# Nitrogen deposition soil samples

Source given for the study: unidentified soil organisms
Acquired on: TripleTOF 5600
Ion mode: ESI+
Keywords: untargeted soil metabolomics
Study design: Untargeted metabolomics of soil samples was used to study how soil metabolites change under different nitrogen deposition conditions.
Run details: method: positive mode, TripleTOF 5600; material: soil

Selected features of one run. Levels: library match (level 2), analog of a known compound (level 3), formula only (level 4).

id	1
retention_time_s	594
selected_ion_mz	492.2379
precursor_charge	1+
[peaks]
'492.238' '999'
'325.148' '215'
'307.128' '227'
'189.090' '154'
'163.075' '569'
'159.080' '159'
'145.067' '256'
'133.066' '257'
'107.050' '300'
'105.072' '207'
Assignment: Composition C29H34NO6+; not identified further.
Annotated peaks: 492.238 = C29H34NO6+ precursor; 189.090 = C12H13O2+; 163.075 = C10H11O2+; 159.080 = C11H11O+; 133.066 = C9H9O+; 107.050 = C7H7O+

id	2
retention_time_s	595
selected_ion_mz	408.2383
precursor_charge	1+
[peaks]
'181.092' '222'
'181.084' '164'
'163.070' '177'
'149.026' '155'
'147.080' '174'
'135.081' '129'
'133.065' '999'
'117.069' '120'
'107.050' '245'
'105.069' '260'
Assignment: Likely formula C22H30O6 ([M+NH4]+, ion C22H34NO6+).
Annotated peaks: 147.080 = C10H11O+; 135.081 = C9H11O+; 133.065 = C9H9O+; 117.069 = C9H9+; 107.050 = C7H7O+; 105.069 = C8H9+

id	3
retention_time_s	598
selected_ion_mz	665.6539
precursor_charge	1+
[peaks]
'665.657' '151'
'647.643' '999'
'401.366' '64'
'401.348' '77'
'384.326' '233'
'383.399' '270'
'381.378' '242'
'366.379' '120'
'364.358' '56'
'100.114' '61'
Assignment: Likely formula C42H84N2O3 ([M+H]+, ion C42H85N2O3+).
Structure candidates for C42H84N2O3 [M+H]+, most likely first: CCCCCCCCCCCCCCCCCC(=O)NCCCCCCNC(=O)CCCCCCCCCCC(O)CCCCCC (in silico): 0.16; CCCCCCCCCCCCCCCCCC(=O)NCCCCCCNC(=O)CC(O)CCCCCCCCCCCCCCC (in silico): 0.04; other: 0.80
Annotated peaks: 665.657 = C42H85N2O3+ precursor; 647.643 = C42H83N2O2+; 383.399 = C24H51N2O+; 364.358 = C24H46NO+

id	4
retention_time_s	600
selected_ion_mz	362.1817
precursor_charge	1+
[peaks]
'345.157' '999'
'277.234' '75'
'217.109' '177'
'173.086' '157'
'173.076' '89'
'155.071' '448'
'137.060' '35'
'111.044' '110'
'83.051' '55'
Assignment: Likely formula C16H24O8 ([M+NH4]+, ion C16H28NO8+).
Structure candidates for C16H24O8 [M+NH4]+, most likely first: 1,4,11,14-tetraoxacycloicosane-5,10,15,20-tetrone, O=C1CCCCC(=O)OCCOC(=O)CCCCC(=O)OCCO1: 0.33; 1,6,11,16-tetraoxacycloicosane-2,5,12,15-tetrone, O=C1CCC(=O)OCCCCOC(=O)CCC(=O)OCCCCO1: 0.03; other: 0.64
Annotated peaks: 345.157 = C16H25O8+; 155.071 = C8H11O3+; 111.044 = C6H7O2+

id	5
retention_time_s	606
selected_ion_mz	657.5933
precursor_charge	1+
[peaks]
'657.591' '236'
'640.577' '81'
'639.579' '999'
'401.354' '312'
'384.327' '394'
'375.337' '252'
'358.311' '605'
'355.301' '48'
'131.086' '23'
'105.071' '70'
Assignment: Ion formula probably C42H77N2O3+.
Annotated peaks: 657.591 = C42H77N2O3+ precursor; 639.579 = C42H75N2O2+; 401.354 = C26H45N2O+; 384.327 = C26H42NO+; 375.337 = C24H43N2O+; 358.311 = C24H40NO+; 355.301 = C25H39O+; 105.071 = C8H9+

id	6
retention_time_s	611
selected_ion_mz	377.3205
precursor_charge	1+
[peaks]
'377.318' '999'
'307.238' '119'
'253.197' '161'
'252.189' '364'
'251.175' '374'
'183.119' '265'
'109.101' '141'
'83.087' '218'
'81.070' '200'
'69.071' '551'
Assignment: Composition C28H41+; not identified further. Class: Steroids and steroid derivatives.
Structure candidates for C28H44O2 [M+H-2H2O]+, most likely first: CC(C)C(C)C=CC(C)C1CC=C2C3=C(CCC21C)C1(C)CCC(O)CC1(O)CC3 (in silico): 0.09; 5,6-Epoxyergosterol, CC(C)C(C)C=CC(C)C1CCC2C3=CC4OC45CC(O)CCC5(C)C3CCC21C: 0.07; CC(C)C(C)C=CC(C)C1CCC2C3=CC(O)C4CC(O)CCC4(C)C3=CCC21C (in silico): 0.03; other: 0.81
Annotated peaks: 377.318 = C28H41+ precursor; 253.197 = C19H25+; 109.101 = C8H13+; 83.087 = C6H11+; 81.070 = C6H9+; 69.071 = C5H9+

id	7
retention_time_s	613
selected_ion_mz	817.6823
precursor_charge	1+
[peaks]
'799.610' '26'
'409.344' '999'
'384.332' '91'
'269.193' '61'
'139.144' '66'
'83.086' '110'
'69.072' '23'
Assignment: Composition C58H89O2+; not identified further.
Annotated peaks: 409.344 = C29H45O+; 83.086 = C6H11+

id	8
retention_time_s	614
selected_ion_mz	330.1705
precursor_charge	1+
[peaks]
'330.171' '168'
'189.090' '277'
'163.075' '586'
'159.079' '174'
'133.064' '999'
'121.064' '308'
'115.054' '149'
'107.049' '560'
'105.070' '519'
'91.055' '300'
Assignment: Formula C19H20O4, ion [M+NH4]+. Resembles 2,2`-{Methylenebis[(4,1-phenylene)oxymethylene]}bis(oxirane) (c1cc(OCC2CO2)ccc1Cc1ccc(OCC2CO2)cc1) but not peak for peak; possibly an isomer.
Annotated peaks: 330.171 = C19H24NO4+ precursor; 189.090 = C12H13O2+; 163.075 = C10H11O2+; 159.079 = C11H11O+; 133.064 = C9H9O+; 121.064 = C8H9O+; 115.054 = C9H7+; 107.049 = C7H7O+; 91.055 = C7H7+

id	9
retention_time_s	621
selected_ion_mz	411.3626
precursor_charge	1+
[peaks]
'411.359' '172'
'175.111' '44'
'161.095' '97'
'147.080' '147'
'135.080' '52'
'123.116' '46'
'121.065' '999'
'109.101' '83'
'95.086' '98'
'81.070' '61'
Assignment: Composition C29H47O+; not identified further.
Structure candidates for C29H46O [M+H]+, most likely first: stigmast-1,4-dien-3-one, CCC(CCC(C)C1CCC2C3CCC4=CC(=O)C=CC4(C)C3CCC12C)C(C)C: 0.40; 5DFB5B8A-B23B-476A-A16D-E3081D5A7195, CCC(CCC(C)C1CCC2C3CCC4=CC=CC(=O)C4(C)C3CCC12C)C(C)C: 0.04; other: 0.56
Annotated peaks: 411.359 = C29H47O+ precursor; 175.111 = C12H15O+; 161.095 = C11H13O+; 147.080 = C10H11O+; 135.080 = C9H11O+; 123.116 = C9H15+; 121.065 = C8H9O+; 109.101 = C8H13+; 95.086 = C7H11+; 81.070 = C6H9+

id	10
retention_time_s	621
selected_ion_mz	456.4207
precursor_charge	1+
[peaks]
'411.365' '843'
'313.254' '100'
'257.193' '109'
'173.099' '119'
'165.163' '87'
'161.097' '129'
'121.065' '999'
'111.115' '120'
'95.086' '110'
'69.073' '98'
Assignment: Composition C31H54NO+; not identified further.
Annotated peaks: 411.365 = C29H47O+; 313.254 = C22H33O+; 165.163 = C12H21+; 161.097 = C11H13O+; 121.065 = C8H9O+; 111.115 = C8H15+; 95.086 = C7H11+

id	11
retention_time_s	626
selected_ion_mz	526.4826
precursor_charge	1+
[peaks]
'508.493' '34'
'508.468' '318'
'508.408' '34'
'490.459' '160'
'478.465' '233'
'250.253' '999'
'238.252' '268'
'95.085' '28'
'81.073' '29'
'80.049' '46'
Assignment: Composition C32H64NO4+; not identified further.
Annotated peaks: 508.468 = C32H62NO3+; 490.459 = C32H60NO2+; 478.465 = C31H60NO2+; 250.253 = C17H32N+; 238.252 = C16H32N+; 80.049 = C5H6N+

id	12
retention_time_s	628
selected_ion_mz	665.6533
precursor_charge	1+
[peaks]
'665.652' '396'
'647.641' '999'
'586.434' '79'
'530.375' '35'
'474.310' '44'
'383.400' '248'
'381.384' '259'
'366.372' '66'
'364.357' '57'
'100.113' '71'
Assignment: Composition C42H85N2O3+; not identified further.
Annotated peaks: 665.652 = C42H85N2O3+ precursor; 647.641 = C42H83N2O2+; 383.400 = C24H51N2O+; 381.384 = C24H49N2O+; 366.372 = C24H48NO+; 364.357 = C24H46NO+; 100.113 = C6H14N+

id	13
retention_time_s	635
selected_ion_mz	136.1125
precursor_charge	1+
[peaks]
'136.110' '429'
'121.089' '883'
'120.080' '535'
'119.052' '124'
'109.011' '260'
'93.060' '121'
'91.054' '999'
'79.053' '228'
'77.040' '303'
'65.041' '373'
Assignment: Composition C9H14N+; not identified further.
Annotated peaks: 120.080 = C8H10N+; 91.054 = C7H7+; 79.053 = C6H7+; 77.040 = C6H5+

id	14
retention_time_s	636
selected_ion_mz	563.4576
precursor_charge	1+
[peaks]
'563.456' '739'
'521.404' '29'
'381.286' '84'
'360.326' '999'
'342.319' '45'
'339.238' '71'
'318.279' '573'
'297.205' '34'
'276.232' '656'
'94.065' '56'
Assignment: Likely formula C37H58N2O2 ([M+H]+, ion C37H59N2O2+).
Structure candidates for C37H58N2O2 [M+H]+, most likely first: CCCCCCCCCCCC(=O)N(C(=O)Nc1c(C(C)C)cccc1C(C)C)c1c(C(C)C)cccc1C(C)C (in silico): 0.15; other: 0.85
Annotated peaks: 563.456 = C37H59N2O2+ precursor; 360.326 = C24H42NO+; 318.279 = C21H36NO+; 276.232 = C18H30NO+; 94.065 = C6H8N+

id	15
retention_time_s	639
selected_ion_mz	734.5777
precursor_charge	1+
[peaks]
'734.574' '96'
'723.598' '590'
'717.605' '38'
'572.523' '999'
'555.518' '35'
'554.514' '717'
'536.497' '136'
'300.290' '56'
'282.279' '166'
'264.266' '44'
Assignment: Likely formula C40H79NO10 ([M+H]+, ion C40H80NO10+). Class: Sphingolipids.
Annotated peaks: 734.574 = C40H80NO10+ precursor; 572.523 = C34H70NO5+; 554.514 = C34H68NO4+; 300.290 = C18H38NO2+; 282.279 = C18H36NO+

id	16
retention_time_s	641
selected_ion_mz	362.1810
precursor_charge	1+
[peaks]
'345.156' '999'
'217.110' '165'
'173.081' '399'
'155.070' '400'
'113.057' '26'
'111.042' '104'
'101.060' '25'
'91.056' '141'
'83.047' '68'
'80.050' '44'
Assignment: Likely formula C16H24O8 ([M+NH4]+, ion C16H28NO8+).
Structure candidates for C16H24O8 [M+NH4]+, most likely first: 1,4,11,14-tetraoxacycloicosane-5,10,15,20-tetrone, O=C1CCCCC(=O)OCCOC(=O)CCCCC(=O)OCCO1: 0.33; 1,6,11,16-tetraoxacycloicosane-2,5,12,15-tetrone, O=C1CCC(=O)OCCCCOC(=O)CCC(=O)OCCCCO1: 0.03; other: 0.64
Annotated peaks: 345.156 = C16H25O8+; 173.081 = C8H13O4+; 155.070 = C8H11O3+

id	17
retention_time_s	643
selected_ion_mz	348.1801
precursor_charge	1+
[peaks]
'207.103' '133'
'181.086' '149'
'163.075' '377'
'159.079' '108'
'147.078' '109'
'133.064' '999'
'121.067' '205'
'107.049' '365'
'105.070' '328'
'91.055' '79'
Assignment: Composition C19H26NO5+; not identified further.
Annotated peaks: 181.086 = C10H13O3+; 163.075 = C10H11O2+; 159.079 = C11H11O+; 133.064 = C9H9O+; 107.049 = C7H7O+; 105.070 = C8H9+; 91.055 = C7H7+

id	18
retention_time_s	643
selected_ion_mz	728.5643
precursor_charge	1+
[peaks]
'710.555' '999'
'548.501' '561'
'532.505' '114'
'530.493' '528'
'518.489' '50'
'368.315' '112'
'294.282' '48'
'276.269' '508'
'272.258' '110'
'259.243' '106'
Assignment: Likely formula C41H77NO9 ([M+H]+, ion C41H78NO9+).
Annotated peaks: 710.555 = C41H76NO8+; 548.501 = C35H66NO3+; 532.505 = C35H66NO2+; 530.493 = C35H64NO2+; 518.489 = C34H64NO2+; 368.315 = C22H42NO3+; 276.269 = C19H34N+; 272.258 = C16H34NO2+; 259.243 = C19H31+

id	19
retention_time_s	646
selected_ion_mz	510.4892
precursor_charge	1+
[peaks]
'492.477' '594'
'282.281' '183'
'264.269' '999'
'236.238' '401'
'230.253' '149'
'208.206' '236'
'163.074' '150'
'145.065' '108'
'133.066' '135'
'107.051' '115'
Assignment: Fragments are those of a ceramide. Mass fits Cer 32:1;O2, C32H63NO3, as [M+H]+.
Annotated peaks: 492.477 = C32H62NO2+; 282.281 = C18H36NO+; 264.269 = C18H34N+; 236.238 = C16H30N+; 208.206 = C14H26N+; 133.066 = C9H9O+

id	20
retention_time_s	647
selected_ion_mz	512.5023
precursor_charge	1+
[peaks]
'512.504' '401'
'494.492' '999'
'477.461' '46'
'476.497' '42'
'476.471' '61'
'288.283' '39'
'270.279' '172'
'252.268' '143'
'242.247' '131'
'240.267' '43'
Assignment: Likely formula C32H65NO3 ([M+H]+, ion C32H66NO3+).
Annotated peaks: 512.504 = C32H66NO3+ precursor; 494.492 = C32H64NO2+; 270.279 = C17H36NO+; 252.268 = C17H34N+; 242.247 = C15H32NO+; 240.267 = C16H34N+

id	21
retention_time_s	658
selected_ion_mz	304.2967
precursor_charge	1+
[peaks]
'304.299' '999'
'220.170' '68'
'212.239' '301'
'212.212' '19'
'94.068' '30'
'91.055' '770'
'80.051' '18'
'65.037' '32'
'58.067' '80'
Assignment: Benzododecinium, CCCCCCCCCCCC[N+](C)(C)Cc1ccccc1 or a close isomer (C21H38N, [M]+).
Structure candidates for C21H38N [M]+, most likely first: Benzododecinium, CCCCCCCCCCCC[N+](C)(C)Cc1ccccc1: 0.48; other: 0.52
Annotated peaks: 304.299 = C21H38N+ precursor; 212.239 = C14H30N+; 91.055 = C7H7+; 65.037 = C5H5+

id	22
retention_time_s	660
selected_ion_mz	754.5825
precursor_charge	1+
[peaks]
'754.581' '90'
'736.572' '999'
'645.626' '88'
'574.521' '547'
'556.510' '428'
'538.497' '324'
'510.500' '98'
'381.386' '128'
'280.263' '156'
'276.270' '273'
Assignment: [M+H]+ of HexCer 37:3;O3, C43H79NO9.
Annotated peaks: 754.581 = C43H80NO9+ precursor; 736.572 = C43H78NO8+; 574.521 = C37H68NO3+; 556.510 = C37H66NO2+; 280.263 = C18H34NO+; 276.270 = C19H34N+

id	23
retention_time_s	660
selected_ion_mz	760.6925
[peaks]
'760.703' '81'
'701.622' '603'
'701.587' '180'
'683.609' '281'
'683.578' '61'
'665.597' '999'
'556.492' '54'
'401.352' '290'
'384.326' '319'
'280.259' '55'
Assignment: No confident match or formula.

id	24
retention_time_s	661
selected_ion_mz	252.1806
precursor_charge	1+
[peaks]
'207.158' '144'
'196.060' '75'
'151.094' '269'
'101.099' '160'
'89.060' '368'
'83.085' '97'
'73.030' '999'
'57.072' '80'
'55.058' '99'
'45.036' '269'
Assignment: Composition C11H26NO5+; not identified further. Another ion of the same compound would help confirm this.
Annotated peaks: 207.158 = C10H23O4+; 89.060 = C4H9O2+; 83.085 = C6H11+; 73.030 = C3H5O2+

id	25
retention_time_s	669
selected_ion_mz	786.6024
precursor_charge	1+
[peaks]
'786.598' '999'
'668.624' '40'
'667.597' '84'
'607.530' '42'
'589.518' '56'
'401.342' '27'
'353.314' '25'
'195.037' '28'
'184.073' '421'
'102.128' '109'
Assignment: Level 3: PC 36:2 | C44H84NO8P | [M+H]+. Sum composition; the individual chains are not resolved.
Annotated peaks: 786.598 = C44H85NO8P+ precursor; 607.530 = C38H71O5+; 589.518 = C38H69O4+; 401.342 = C27H45O2+; 184.073 = C5H15NO4P+; 102.128 = C6H16N+

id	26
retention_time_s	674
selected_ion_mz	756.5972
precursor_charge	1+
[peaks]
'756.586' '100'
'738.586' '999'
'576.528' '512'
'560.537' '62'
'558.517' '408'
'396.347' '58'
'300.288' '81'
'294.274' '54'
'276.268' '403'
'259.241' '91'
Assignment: Likely formula C43H81NO9 ([M+H]+, ion C43H82NO9+).
Annotated peaks: 738.586 = C43H80NO8+; 560.537 = C37H70NO2+; 396.347 = C24H46NO3+; 300.288 = C18H38NO2+; 276.268 = C19H34N+; 259.241 = C19H31+

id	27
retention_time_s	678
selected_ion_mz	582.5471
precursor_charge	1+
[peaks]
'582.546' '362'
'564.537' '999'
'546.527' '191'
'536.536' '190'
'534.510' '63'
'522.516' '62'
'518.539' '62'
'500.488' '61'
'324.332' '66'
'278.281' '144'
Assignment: Likely formula C36H71NO4 ([M+H]+, ion C36H72NO4+).
Annotated peaks: 582.546 = C36H72NO4+ precursor; 564.537 = C36H70NO3+; 546.527 = C36H68NO2+; 536.536 = C35H70NO2+

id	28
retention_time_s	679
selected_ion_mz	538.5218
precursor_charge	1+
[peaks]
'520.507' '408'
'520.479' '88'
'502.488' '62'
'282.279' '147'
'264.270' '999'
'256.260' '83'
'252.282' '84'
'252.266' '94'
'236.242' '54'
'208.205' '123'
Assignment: Lipid: Cer 18:1;O2/16:0 (C34H67NO3, [M+H]+).
Annotated peaks: 520.507 = C34H66NO2+; 282.279 = C18H36NO+; 264.270 = C18H34N+; 252.266 = C17H34N+; 208.205 = C14H26N+

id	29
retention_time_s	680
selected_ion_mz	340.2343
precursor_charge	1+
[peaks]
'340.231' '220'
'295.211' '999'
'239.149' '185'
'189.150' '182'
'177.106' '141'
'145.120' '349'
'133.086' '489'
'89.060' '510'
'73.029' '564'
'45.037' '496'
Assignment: Likely formula C15H30O7 ([M+NH4]+, ion C15H34NO7+).
Structure candidates for C15H30O7 [M+NH4]+, most likely first: CCCCOCCOCCOCCOCCOCCOC=O (in silico): 0.23; other: 0.77
Annotated peaks: 340.231 = C15H34NO7+ precursor; 295.211 = C14H31O6+; 239.149 = C10H23O6+; 189.150 = C10H21O3+; 133.086 = C6H13O3+; 89.060 = C4H9O2+; 73.029 = C3H5O2+

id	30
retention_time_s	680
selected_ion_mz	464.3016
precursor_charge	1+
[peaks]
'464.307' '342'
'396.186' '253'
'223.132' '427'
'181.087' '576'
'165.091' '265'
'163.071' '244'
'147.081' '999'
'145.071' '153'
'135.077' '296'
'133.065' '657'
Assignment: Composition C26H42NO6+; not identified further.
Annotated peaks: 223.132 = C13H19O3+; 181.087 = C10H13O3+; 165.091 = C10H13O2+; 147.081 = C10H11O+; 133.065 = C9H9O+

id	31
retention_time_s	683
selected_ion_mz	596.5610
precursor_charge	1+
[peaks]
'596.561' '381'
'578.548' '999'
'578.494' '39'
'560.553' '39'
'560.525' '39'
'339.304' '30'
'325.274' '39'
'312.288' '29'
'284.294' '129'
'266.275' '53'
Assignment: Likely formula C37H73NO4 ([M+H]+, ion C37H74NO4+).
Annotated peaks: 596.561 = C37H74NO4+ precursor; 578.548 = C37H72NO3+; 284.294 = C18H38NO+

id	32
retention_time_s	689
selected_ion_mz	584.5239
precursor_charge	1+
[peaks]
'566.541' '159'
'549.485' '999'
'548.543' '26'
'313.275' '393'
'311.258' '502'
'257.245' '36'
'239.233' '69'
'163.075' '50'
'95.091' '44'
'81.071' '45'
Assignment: [M+NH4]+ of DG 16:0_16:1, C35H66O5 (rule-based lipid annotation).
Annotated peaks: 549.485 = C35H65O4+; 313.275 = C19H37O3+; 311.258 = C19H35O3+; 163.075 = C10H11O2+; 81.071 = C6H9+

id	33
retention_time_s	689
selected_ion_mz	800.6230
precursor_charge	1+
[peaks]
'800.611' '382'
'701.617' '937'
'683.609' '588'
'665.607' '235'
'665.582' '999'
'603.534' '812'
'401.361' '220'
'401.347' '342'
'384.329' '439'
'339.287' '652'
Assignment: Formula only (level 4): ion C45H86NO10+; adduct uncertain.
Annotated peaks: 665.607 = C42H81O5+; 603.534 = C39H71O4+; 401.361 = C24H49O4+; 384.329 = C26H42NO+; 339.287 = C21H39O3+

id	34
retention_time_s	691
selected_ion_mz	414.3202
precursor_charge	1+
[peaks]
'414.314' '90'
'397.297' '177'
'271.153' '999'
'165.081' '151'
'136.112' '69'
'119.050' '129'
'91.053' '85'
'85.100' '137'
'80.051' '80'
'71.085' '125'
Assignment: Composition C23H44NO5+; not identified further.
Annotated peaks: 397.297 = C23H41O5+; 271.153 = C14H23O5+; 119.050 = C8H7O+; 91.053 = C7H7+; 85.100 = C6H13+; 71.085 = C5H11+

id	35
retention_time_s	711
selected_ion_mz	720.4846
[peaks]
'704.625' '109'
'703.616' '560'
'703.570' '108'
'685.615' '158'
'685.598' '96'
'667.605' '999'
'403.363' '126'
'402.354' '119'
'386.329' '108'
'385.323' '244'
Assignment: Unknown.

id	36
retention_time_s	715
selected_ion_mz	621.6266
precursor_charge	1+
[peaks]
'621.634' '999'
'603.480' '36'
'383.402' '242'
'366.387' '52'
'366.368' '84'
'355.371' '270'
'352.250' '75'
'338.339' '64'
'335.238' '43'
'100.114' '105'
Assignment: Likely formula C40H80N2O2 ([M+H]+, ion C40H81N2O2+).
Structure candidates for C40H80N2O2 [M+H]+, most likely first: CCCCCCCCCCCCCCCCCC(=O)NCCCCCCNC(=O)CCCCCCCCCCCCCCC (in silico): 0.19; N-[(5R)-5-(hexadecanoylamino)hexyl]octadecanamide, CCCCCCCCCCCCCCCCCC(=O)NCCCCC(C)NC(=O)CCCCCCCCCCCCCCC: 0.07; N-[(2R)-6-(hexadecanoylamino)hexan-2-yl]octadecanamide, CCCCCCCCCCCCCCCCCC(=O)NC(C)CCCCNC(=O)CCCCCCCCCCCCCCC: 0.04; other: 0.70
Annotated peaks: 621.634 = C40H81N2O2+ precursor; 383.402 = C24H51N2O+; 355.371 = C22H47N2O+; 338.339 = C22H44NO+

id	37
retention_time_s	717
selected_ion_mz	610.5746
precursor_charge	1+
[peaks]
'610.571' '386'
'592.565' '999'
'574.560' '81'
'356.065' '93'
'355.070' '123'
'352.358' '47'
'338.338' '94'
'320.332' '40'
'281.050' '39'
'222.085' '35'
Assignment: Likely formula C38H75NO4 ([M+H]+, ion C38H76NO4+).
Annotated peaks: 610.571 = C38H76NO4+ precursor; 592.565 = C38H74NO3+; 574.560 = C38H72NO2+; 352.358 = C23H46NO+; 338.338 = C22H44NO+; 320.332 = C22H42N+

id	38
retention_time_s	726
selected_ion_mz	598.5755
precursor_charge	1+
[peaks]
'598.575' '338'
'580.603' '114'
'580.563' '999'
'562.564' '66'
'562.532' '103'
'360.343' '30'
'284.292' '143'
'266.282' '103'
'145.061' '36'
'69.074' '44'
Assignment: Likely formula C37H75NO4 ([M+H]+, ion C37H76NO4+).
Annotated peaks: 598.575 = C37H76NO4+ precursor; 580.563 = C37H74NO3+; 284.292 = C18H38NO+; 266.282 = C18H36N+

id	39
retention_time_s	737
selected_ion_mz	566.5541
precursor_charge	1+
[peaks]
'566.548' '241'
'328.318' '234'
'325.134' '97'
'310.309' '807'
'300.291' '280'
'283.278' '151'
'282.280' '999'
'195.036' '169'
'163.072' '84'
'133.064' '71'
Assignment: Likely formula C36H71NO3 ([M+H]+, ion C36H72NO3+).
Structure candidates for C36H71NO3 [M+H]+, most likely first: N-hexadecanoyl-N-(2-hydroxyethyl)octadecanamide, CCCCCCCCCCCCCCCCCC(=O)N(CCO)C(=O)CCCCCCCCCCCCCCC: 0.06; CCCCCCCCCCCCCCCCCC(=O)NCCOC(=O)CCCCCCCCCCCCCCC (in silico): 0.03; CCCCCCCCCCCCCCCCCC(=O)OCCNC(=O)CCCCCCCCCCCCCCC (in silico): 0.03; other: 0.88
Annotated peaks: 566.548 = C36H72NO3+ precursor; 328.318 = C20H42NO2+; 310.309 = C20H40NO+; 300.291 = C18H38NO2+; 282.280 = C18H36NO+; 133.064 = C9H9O+
